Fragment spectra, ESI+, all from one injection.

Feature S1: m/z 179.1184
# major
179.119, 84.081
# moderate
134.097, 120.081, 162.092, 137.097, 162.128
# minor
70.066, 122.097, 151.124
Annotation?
The ion is C10H15N2O+. Confidence 0.99. tR 2.8 min.
Assigned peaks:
  70.066: C4H8N+ (C6H7NO lost)
  84.081: C5H10N+ (C5H5NO lost)
  120.081: C8H10N+ (C2H5NO lost)
  122.097: C8H12N+ (C2H3NO lost)
  134.097: C9H12N+ (CH3NO lost)
  137.097: C9H13O+ (CH2N2 lost)
  151.124: C9H15N2+ (CO lost)
  162.092: C10H12NO+ (NH3 lost)
  179.119: C10H15N2O+ (precursor)

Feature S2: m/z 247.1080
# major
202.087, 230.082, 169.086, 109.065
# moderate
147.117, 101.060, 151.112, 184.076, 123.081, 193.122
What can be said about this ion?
The ion is C13H15N2O3+. Confidence 1.00. tR 2.8 min.
Assigned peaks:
  101.060: C5H9O2+ (C8H6N2O lost)
  109.065: C7H9O+ (C6H6N2O2 lost)
  123.081: C8H11O+ (C5H4N2O2 lost)
  147.117: C11H15+ (C2N2O3 lost)
  151.112: C10H15O+ (C3N2O2 lost)
  169.086: C9H13O3+ (C4H2N2 lost)
  184.076: C12H10NO+ (CH5NO2 lost)
  202.087: C12H12NO2+ (CH3NO lost)
  230.082: C13H12NO3+ (NH3 lost)

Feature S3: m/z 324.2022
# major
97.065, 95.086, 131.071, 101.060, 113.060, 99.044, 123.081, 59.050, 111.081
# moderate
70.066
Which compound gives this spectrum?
Ion C14H30NO7+, likely [M+NH4]+ of C14H26O7; structure open. Confidence 0.92. tR 2.9 min.
Assigned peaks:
  59.050: C3H7O+
  95.086: C7H11+
  97.065: C6H9O+
  99.044: C5H7O2+
  101.060: C5H9O2+
  111.081: C7H11O+
  113.060: C6H9O2+
  123.081: C8H11O+
  131.071: C6H11O3+ (C8H19NO4 lost)

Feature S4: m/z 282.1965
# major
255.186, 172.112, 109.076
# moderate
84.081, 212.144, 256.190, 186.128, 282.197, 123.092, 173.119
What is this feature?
The ion is C18H24N3+. Confidence 0.96. tR 2.9 min.
Assigned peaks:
  84.081: C5H10N+ (C13H14N2 lost)
  109.076: C6H9N2+ (C12H15N lost)
  123.092: C7H11N2+ (C11H13N lost)
  172.112: C12H14N+ (C6H10N2 lost)
  186.128: C13H16N+ (C5H8N2 lost)
  212.144: C15H18N+ (C3H6N2 lost)
  255.186: C17H23N2+ (HCN lost)
  282.197: C18H24N3+ (precursor)

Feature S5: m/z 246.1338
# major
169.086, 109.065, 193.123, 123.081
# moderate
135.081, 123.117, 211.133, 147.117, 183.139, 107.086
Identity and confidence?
Ion C11H20NO5+, likely [M+NH4]+ of C11H16O5; structure open. Confidence 0.96. tR 2.9 min.
Assigned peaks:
  107.086: C8H11+ (C3H9NO5 lost)
  109.065: C7H9O+ (C4H11NO4 lost)
  123.081: C8H11O+ (C3H9NO4 lost)
  123.117: C9H15+ (C2H5NO5 lost)
  135.081: C9H11O+ (C2H9NO4 lost)
  169.086: C9H13O3+ (C2H7NO2 lost)

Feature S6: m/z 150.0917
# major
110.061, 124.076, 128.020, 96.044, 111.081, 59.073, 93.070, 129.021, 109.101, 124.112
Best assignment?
The ion is C9H12NO+. Confidence 0.93. tR 2.9 min.
Assigned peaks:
  93.070: C7H9+ (C2H3NO lost)
  96.044: C5H6NO+ (C4H6 lost)
  110.061: C6H8NO+ (C3H4 lost)
  111.081: C7H11O+ (C2HN lost)
  124.076: C7H10NO+ (C2H2 lost)

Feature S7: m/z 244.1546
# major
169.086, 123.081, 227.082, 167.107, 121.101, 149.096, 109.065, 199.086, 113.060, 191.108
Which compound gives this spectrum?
Ion C12H22NO4+, likely [M+NH4]+ of C12H18O4; structure open. Confidence 0.95. tR 2.9 min.
Assigned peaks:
  109.065: C7H9O+ (C5H13NO3 lost)
  113.060: C6H9O2+ (C6H13NO2 lost)
  121.101: C9H13+ (C3H9NO4 lost)
  123.081: C8H11O+ (C4H11NO3 lost)
  149.096: C10H13O+ (C2H9NO3 lost)
  167.107: C10H15O2+ (C2H7NO2 lost)
  169.086: C9H13O3+ (C3H9NO lost)
  191.108: C12H15O2+ (2 H2O + NH3 lost)

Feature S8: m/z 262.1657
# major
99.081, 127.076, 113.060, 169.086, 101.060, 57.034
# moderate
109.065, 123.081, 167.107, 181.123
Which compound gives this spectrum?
Ion C12H24NO5+, likely [M+NH4]+ of C12H20O5; structure open. Confidence 0.96. tR 2.9 min.
Assigned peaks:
  57.034: C3H5O+
  99.081: C6H11O+ (C6H13NO4 lost)
  101.060: C5H9O2+ (C7H15NO3 lost)
  109.065: C7H9O+ (C5H15NO4 lost)
  113.060: C6H9O2+ (C6H15NO3 lost)
  123.081: C8H11O+ (C4H13NO4 lost)
  127.076: C7H11O2+ (C5H13NO3 lost)
  167.107: C10H15O2+ (C2H9NO3 lost)
  169.086: C9H13O3+ (C3H11NO2 lost)
  181.123: C11H17O2+ (CH7NO3 lost)

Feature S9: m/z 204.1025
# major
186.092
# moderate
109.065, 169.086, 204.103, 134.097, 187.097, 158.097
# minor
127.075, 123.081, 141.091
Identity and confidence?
Ion C12H14NO2+, likely [M+H]+ of C12H13NO2; structure open. Confidence 0.76. tR 3.0 min.
Candidates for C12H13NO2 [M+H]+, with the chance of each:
  25% 3-[(phenylamino)methylidene]pentane-2,4-dione, CC(=O)C(=CNc1ccccc1)C(C)=O
  75% not listed
Assigned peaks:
  109.065: C7H9O+ (C5H5NO lost)
  134.097: C9H12N+ (C3H2O2 lost)
  158.097: C11H12N+ (CH2O2 lost)
  186.092: C12H12NO+ (H2O lost)
  204.103: C12H14NO2+ (precursor)

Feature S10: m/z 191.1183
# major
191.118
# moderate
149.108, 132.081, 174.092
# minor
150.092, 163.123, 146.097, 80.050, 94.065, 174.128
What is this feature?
The ion is C11H15N2O+. Confidence 0.98. tR 3.0 min.
Assigned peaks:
  80.050: C5H6N+ (C6H9NO lost)
  94.065: C6H8N+ (C5H7NO lost)
  132.081: C9H10N+ (C2H5NO lost)
  146.097: C10H12N+ (CH3NO lost)
  149.108: C9H13N2+ (C2H2O lost)
  150.092: C9H12NO+ (C2H3N lost)
  163.123: C10H15N2+ (CO lost)
  174.092: C11H12NO+ (NH3 lost)
  191.118: C11H15N2O+ (precursor)

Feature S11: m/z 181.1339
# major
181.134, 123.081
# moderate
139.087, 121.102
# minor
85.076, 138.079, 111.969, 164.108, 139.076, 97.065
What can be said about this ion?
The ion is C10H17N2O+. Confidence 1.00. tR 3.0 min.
Assigned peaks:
  85.076: C4H9N2+ (C6H8O lost)
  97.065: C6H9O+ (C4H8N2 lost)
  121.102: C9H13+ (CH4N2O lost)
  123.081: C8H11O+ (C2H6N2 lost)
  139.087: C7H11N2O+ (C3H6 lost)
  164.108: C10H14NO+ (NH3 lost)
  181.134: C10H17N2O+ (precursor)

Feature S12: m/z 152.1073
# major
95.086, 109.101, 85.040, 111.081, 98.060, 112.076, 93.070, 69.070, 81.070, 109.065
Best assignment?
The ion is C9H14NO+. Confidence 0.91. tR 3.0 min.
Assigned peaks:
  69.070: C5H9+ (C4H5NO lost)
  81.070: C6H9+ (C3H5NO lost)
  93.070: C7H9+ (C2H5NO lost)
  95.086: C7H11+ (C2H3NO lost)
  98.060: C5H8NO+ (C4H6 lost)
  109.065: C7H9O+ (C2H5N lost)
  109.101: C8H13+ (HNCO lost)
  111.081: C7H11O+ (C2H3N lost)
  112.076: C6H10NO+ (C3H4 lost)

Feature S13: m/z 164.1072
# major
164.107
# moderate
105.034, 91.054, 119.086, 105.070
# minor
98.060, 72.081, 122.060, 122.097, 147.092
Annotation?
Ion C10H14NO+, likely [M+H]+ of C10H13NO; structure open. Confidence 0.94. tR 3.0 min.
Candidates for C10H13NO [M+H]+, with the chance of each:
  11% Formetorex, CC(Cc1ccccc1)NC=O
  89% not listed
Assigned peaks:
  72.081: C4H10N+ (C6H4O lost)
  91.054: C7H7+ (C3H7NO lost)
  98.060: C5H8NO+ (C5H6 lost)
  105.034: C7H5O+ (C3H9N lost)
  105.070: C8H9+ (C2H5NO lost)
  119.086: C9H11+ (CH3NO lost)
  122.060: C7H8NO+ (C3H6 lost)
  122.097: C8H12N+ (C2H2O lost)
  164.107: C10H14NO+ (precursor)

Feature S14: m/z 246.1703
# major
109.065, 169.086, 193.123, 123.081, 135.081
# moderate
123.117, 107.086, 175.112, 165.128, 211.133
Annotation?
Ion C12H24NO4+, likely [M+NH4]+ of C12H20O4; structure open. Confidence 0.98. tR 3.0 min.
Assigned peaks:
  107.086: C8H11+ (C4H13NO4 lost)
  109.065: C7H9O+ (C5H15NO3 lost)
  123.081: C8H11O+ (C4H13NO3 lost)
  123.117: C9H15+ (C3H9NO4 lost)
  135.081: C9H11O+ (C3H13NO3 lost)
  165.128: C11H17O+ (CH7NO3 lost)
  169.086: C9H13O3+ (C3H11NO lost)
  175.112: C12H15O+ (H9NO3 lost)
  193.123: C12H17O2+ (2 H2O + NH3 lost)
  211.133: C12H19O3+ (H2O + NH3 lost)

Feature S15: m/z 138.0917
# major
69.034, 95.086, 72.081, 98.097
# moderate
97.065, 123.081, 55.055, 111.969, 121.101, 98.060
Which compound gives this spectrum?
The ion is C8H12NO+. Confidence 0.96. tR 3.1 min.
Assigned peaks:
  55.055: C4H7+ (C4H5NO lost)
  69.034: C4H5O+ (C4H7N lost)
  72.081: C4H10N+ (C4H2O lost)
  95.086: C7H11+ (HNCO lost)
  97.065: C6H9O+ (C2H3N lost)
  98.060: C5H8NO+ (C3H4 lost)

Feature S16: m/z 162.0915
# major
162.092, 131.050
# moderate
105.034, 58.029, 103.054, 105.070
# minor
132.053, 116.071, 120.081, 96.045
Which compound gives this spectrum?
The ion is C10H12NO+. Confidence 1.00. tR 3.1 min.
Assigned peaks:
  58.029: C2H4NO+ (C8H8 lost)
  103.054: C8H7+ (C2H5NO lost)
  105.034: C7H5O+ (C3H7N lost)
  105.070: C8H9+ (C2H3NO lost)
  131.050: C9H7O+ (CH5N lost)
  162.092: C10H12NO+ (precursor)

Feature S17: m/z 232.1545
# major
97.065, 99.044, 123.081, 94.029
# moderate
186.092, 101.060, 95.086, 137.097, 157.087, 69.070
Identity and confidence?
The ion is C11H22NO4+. Confidence 1.00. tR 3.1 min.
Assigned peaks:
  69.070: C5H9+ (C6H13NO4 lost)
  95.086: C7H11+ (C4H11NO4 lost)
  97.065: C6H9O+ (C5H13NO3 lost)
  99.044: C5H7O2+ (C6H15NO2 lost)
  101.060: C5H9O2+ (C6H13NO2 lost)
  123.081: C8H11O+ (C3H11NO3 lost)
  137.097: C9H13O+ (C2H9NO3 lost)
  157.087: C8H13O3+ (C3H9NO lost)

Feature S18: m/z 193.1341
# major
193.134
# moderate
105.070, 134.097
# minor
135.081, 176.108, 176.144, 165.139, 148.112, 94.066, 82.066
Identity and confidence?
Tentative composition C11H17N2O+. Confidence 0.75. tR 3.1 min.
Assigned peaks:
  82.066: C5H8N+ (C6H9NO lost)
  94.066: C6H8N+ (C5H9NO lost)
  105.070: C8H9+ (C3H8N2O lost)
  134.097: C9H12N+ (C2H5NO lost)
  135.081: C9H11O+ (C2H6N2 lost)
  148.112: C10H14N+ (CH3NO lost)
  165.139: C10H17N2+ (CO lost)
  176.108: C11H14NO+ (NH3 lost)
  193.134: C11H17N2O+ (precursor)

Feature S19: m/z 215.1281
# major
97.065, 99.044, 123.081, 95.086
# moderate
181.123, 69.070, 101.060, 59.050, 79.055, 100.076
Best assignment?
Ion C11H19O4+, likely [M+H]+ of C11H18O4; structure open. Confidence 0.92. tR 3.1 min.
Assigned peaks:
  59.050: C3H7O+ (C8H12O3 lost)
  69.070: C5H9+ (C6H10O4 lost)
  79.055: C6H7+ (C5H12O4 lost)
  95.086: C7H11+ (C4H8O4 lost)
  97.065: C6H9O+ (C5H10O3 lost)
  99.044: C5H7O2+ (C6H12O2 lost)
  101.060: C5H9O2+ (C6H10O2 lost)
  123.081: C8H11O+ (C3H8O3 lost)

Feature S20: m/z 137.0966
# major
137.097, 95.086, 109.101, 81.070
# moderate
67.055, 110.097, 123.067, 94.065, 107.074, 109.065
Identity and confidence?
The ion is C9H13O+. Confidence 1.00. tR 3.1 min.
Candidates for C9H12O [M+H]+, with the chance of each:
  5% 4-Ethyl-2-methylphenol, CCc1ccc(O)c(C)c1
  4% 2-Ethyl-6-methylphenol, CCc1cccc(C)c1O
  4% Cc1ccc(C(C)O)cc1
  3% 2-Ethyl-4-methylphenol, CCc1cc(C)ccc1O
  84% not listed
Assigned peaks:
  67.055: C5H7+ (C4H6O lost)
  81.070: C6H9+ (C3H4O lost)
  95.086: C7H11+ (C2H2O lost)
  109.065: C7H9O+ (C2H4 lost)
  109.101: C8H13+ (CO lost)
  137.097: C9H13O+ (precursor)

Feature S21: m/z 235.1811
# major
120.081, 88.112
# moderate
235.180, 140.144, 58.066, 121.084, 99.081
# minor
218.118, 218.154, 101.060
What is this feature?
Ion C14H23N2O+, likely [M+H]+ of C14H22N2O; structure open. Confidence 0.96. tR 3.1 min.
Assigned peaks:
  58.066: C3H8N+ (C11H15NO lost)
  88.112: C5H14N+ (C9H9NO lost)
  99.081: C6H11O+ (C8H12N2 lost)
  120.081: C8H10N+ (C6H13NO lost)
  140.144: C9H18N+ (C5H5NO lost)
  235.180: C14H23N2O+ (precursor)

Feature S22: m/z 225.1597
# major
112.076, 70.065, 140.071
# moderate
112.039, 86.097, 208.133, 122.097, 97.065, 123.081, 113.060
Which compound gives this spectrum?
The ion is C12H21N2O2+. Confidence 0.99. tR 3.1 min.
Assigned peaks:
  70.065: C4H8N+ (C8H13NO2 lost)
  86.097: C5H12N+ (C7H9NO2 lost)
  97.065: C6H9O+ (C6H12N2O lost)
  112.039: C5H6NO2+ (C7H15N lost)
  112.076: C6H10NO+ (C6H11NO lost)
  113.060: C6H9O2+ (C6H12N2 lost)
  122.097: C8H12N+ (C4H9NO2 lost)
  123.081: C8H11O+ (C4H10N2O lost)
  140.071: C7H10NO2+ (C5H11N lost)
  208.133: C12H18NO2+ (NH3 lost)

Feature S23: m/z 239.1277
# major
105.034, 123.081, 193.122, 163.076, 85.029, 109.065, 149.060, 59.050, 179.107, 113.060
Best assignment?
The ion is C13H19O4+. Confidence 0.99. tR 3.2 min.
Assigned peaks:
  59.050: C3H7O+ (C10H12O3 lost)
  85.029: C4H5O2+ (C9H14O2 lost)
  105.034: C7H5O+ (C6H14O3 lost)
  109.065: C7H9O+ (C6H10O3 lost)
  113.060: C6H9O2+ (C7H10O2 lost)
  123.081: C8H11O+ (C5H8O3 lost)
  149.060: C9H9O2+ (C4H10O2 lost)
  163.076: C10H11O2+ (C3H8O2 lost)
  179.107: C11H15O2+ (C2H4O2 lost)
  193.122: C12H17O2+ (CH2O2 lost)

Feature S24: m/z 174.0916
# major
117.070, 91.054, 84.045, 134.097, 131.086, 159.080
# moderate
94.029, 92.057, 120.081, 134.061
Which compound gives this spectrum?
The ion is C11H12NO+. Confidence 0.98. tR 3.2 min.
Assigned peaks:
  84.045: C4H6NO+ (C7H6 lost)
  91.054: C7H7+ (C4H5NO lost)
  94.029: C5H4NO+ (C6H8 lost)
  117.070: C9H9+ (C2H3NO lost)
  120.081: C8H10N+ (C3H2O lost)
  131.086: C10H11+ (HNCO lost)

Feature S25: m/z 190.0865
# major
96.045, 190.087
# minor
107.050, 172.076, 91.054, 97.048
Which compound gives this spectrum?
The ion is C11H12NO2+. Confidence 0.97. tR 3.2 min.
Assigned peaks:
  96.045: C5H6NO+ (C6H6O lost)
  190.087: C11H12NO2+ (precursor)

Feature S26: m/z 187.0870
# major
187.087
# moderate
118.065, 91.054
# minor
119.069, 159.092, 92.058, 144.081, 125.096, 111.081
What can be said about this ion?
Tentative composition C11H11N2O+. Confidence 0.83. tR 3.3 min.
Assigned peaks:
  91.054: C7H7+ (C4H4N2O lost)
  118.065: C8H8N+ (C3H3NO lost)
  144.081: C10H10N+ (HNCO lost)
  159.092: C10H11N2+ (CO lost)
  187.087: C11H11N2O+ (precursor)

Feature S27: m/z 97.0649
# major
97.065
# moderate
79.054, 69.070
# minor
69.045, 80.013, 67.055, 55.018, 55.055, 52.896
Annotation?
The ion is C6H9O+. Confidence 1.00. tR 3.3 min.
Assigned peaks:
  55.018: C3H3O+ (C3H6 lost)
  55.055: C4H7+ (C2H2O lost)
  67.055: C5H7+ (CH2O lost)
  69.070: C5H9+ (CO lost)
  79.054: C6H7+ (H2O lost)
  97.065: C6H9O+ (precursor)

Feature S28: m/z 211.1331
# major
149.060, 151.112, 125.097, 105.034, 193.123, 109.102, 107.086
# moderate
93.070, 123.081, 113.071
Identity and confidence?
Unknown. tR 3.3 min.

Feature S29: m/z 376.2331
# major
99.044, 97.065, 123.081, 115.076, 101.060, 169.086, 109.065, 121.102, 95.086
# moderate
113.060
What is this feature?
Ion C18H34NO7+, likely [M+NH4]+ of C18H30O7; structure open. Confidence 0.94. tR 3.3 min.
Assigned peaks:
  95.086: C7H11+
  97.065: C6H9O+
  99.044: C5H7O2+
  101.060: C5H9O2+
  109.065: C7H9O+
  113.060: C6H9O2+
  115.076: C6H11O2+
  121.102: C9H13+
  123.081: C8H11O+
  169.086: C9H13O3+

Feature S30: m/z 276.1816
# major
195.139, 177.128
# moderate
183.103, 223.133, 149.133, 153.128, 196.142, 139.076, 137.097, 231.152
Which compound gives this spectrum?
Ion C13H26NO5+, likely [M+NH4]+ of C13H22O5; structure open. Confidence 0.96. tR 3.3 min.
Assigned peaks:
  137.097: C9H13O+ (C4H13NO4 lost)
  139.076: C8H11O2+ (C5H15NO3 lost)
  149.133: C11H17+ (C2H9NO5 lost)
  153.128: C10H17O+ (C3H9NO4 lost)
  177.128: C12H17O+ (CH9NO4 lost)
  183.103: C10H15O3+ (C3H11NO2 lost)
  195.139: C12H19O2+ (CH7NO3 lost)
  223.133: C13H19O3+ (2 H2O + NH3 lost)

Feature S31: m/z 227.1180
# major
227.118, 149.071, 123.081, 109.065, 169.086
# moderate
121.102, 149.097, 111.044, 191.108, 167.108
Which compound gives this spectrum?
The ion is C14H15N2O+. Confidence 0.92. tR 3.3 min.
Assigned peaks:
  109.065: C7H9O+ (C7H6N2 lost)
  123.081: C8H11O+ (C6H4N2 lost)
  149.071: C8H9N2O+ (C6H6 lost)
  149.097: C10H13O+ (C4H2N2 lost)
  227.118: C14H15N2O+ (precursor)

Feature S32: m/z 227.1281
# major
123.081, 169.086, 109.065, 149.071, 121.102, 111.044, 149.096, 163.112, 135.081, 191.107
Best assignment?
Not annotated. tR 3.4 min.

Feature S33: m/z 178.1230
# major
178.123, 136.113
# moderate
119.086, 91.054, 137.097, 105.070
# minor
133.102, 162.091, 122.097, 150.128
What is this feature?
Ion C11H16NO+, likely [M+H]+ of C11H15NO; structure open. Confidence 0.92. tR 3.4 min.
Assigned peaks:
  91.054: C7H7+ (C4H9NO lost)
  105.070: C8H9+ (C3H7NO lost)
  119.086: C9H11+ (C2H5NO lost)
  122.097: C8H12N+ (C3H4O lost)
  133.102: C10H13+ (CH3NO lost)
  136.113: C9H14N+ (C2H2O lost)
  137.097: C9H13O+ (C2H3N lost)
  150.128: C10H16N+ (CO lost)
  162.091: C10H12NO+ (CH4 lost)
  178.123: C11H16NO+ (precursor)

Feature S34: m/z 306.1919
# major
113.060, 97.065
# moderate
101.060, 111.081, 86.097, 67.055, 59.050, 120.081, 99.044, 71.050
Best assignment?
Ion C14H28NO6+, likely [M+NH4]+ of C14H24O6; structure open. Confidence 0.95. tR 3.4 min.
Assigned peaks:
  59.050: C3H7O+
  67.055: C5H7+
  71.050: C4H7O+
  97.065: C6H9O+
  99.044: C5H7O2+
  101.060: C5H9O2+
  111.081: C7H11O+ (C7H17NO5 lost)
  113.060: C6H9O2+ (C8H19NO4 lost)

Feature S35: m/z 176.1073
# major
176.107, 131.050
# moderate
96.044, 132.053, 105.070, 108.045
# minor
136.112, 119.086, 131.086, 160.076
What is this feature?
Ion C11H14NO+, likely [M+H]+ of C11H13NO; structure open. Confidence 0.86. tR 3.4 min.
Assigned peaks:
  96.044: C5H6NO+ (C6H8 lost)
  105.070: C8H9+ (C3H5NO lost)
  108.045: C6H6NO+ (C5H8 lost)
  119.086: C9H11+ (C2H3NO lost)
  131.050: C9H7O+ (C2H7N lost)
  131.086: C10H11+ (CH3NO lost)
  160.076: C10H10NO+ (CH4 lost)
  176.107: C11H14NO+ (precursor)

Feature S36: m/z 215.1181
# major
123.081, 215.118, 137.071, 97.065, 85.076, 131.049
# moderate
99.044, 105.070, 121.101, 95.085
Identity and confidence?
The ion is C13H15N2O+. Confidence 0.97. tR 3.5 min.
Assigned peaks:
  85.076: C4H9N2+ (C9H6O lost)
  95.085: C7H11+ (C6H4N2O lost)
  97.065: C6H9O+ (C7H6N2 lost)
  105.070: C8H9+ (C5H6N2O lost)
  121.101: C9H13+ (C4H2N2O lost)
  123.081: C8H11O+ (C5H4N2 lost)
  131.049: C9H7O+ (C4H8N2 lost)
  137.071: C7H9N2O+ (C6H6 lost)
  215.118: C13H15N2O+ (precursor)

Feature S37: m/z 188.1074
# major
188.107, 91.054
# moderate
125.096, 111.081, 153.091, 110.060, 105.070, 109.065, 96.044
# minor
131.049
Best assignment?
The ion is C12H14NO+. Confidence 0.98. tR 3.5 min.
Assigned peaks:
  91.054: C7H7+ (C5H7NO lost)
  96.044: C5H6NO+ (C7H8 lost)
  105.070: C8H9+ (C4H5NO lost)
  109.065: C7H9O+ (C5H5N lost)
  110.060: C6H8NO+ (C6H6 lost)
  111.081: C7H11O+ (C5H3N lost)
  131.049: C9H7O+ (C3H7N lost)
  188.107: C12H14NO+ (precursor)

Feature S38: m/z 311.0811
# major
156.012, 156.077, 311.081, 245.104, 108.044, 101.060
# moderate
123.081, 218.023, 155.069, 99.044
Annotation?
Tentative: Sulfadimethoxine (C12H14N4O4S, [M+H]+), O(C)c1cc(NS(=O)(=O)c2ccc(N)cc2)nc(OC)n1, or a close isomer. The spectrum does not separate it from Sulfadoxine (COc1ncnc(NS(=O)(=O)c2ccc(N)cc2)c1OC). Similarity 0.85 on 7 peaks. tR 3.5 min.
Assigned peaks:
  108.044: C6H6NO+
  156.012: C6H6NO2S+ (C6H9N3O2 lost)
  156.077: C6H10N3O2+ (C6H5NO2S lost)
  218.023: C6H8N3O4S+ (C6H7N lost)
  245.104: C12H13N4O2+ (H2O2S lost)
  311.081: C12H15N4O4S+ (precursor)

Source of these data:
Organism or sample type: Homo sapiens
Mass spectrometer: Q Exactive
Treatment: hydrogen peroxide bleaching
Method: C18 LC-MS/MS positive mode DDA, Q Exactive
Material: tooth crown (enamel and dentin)
Dataset: phase 3 300 human teeth samples
Repository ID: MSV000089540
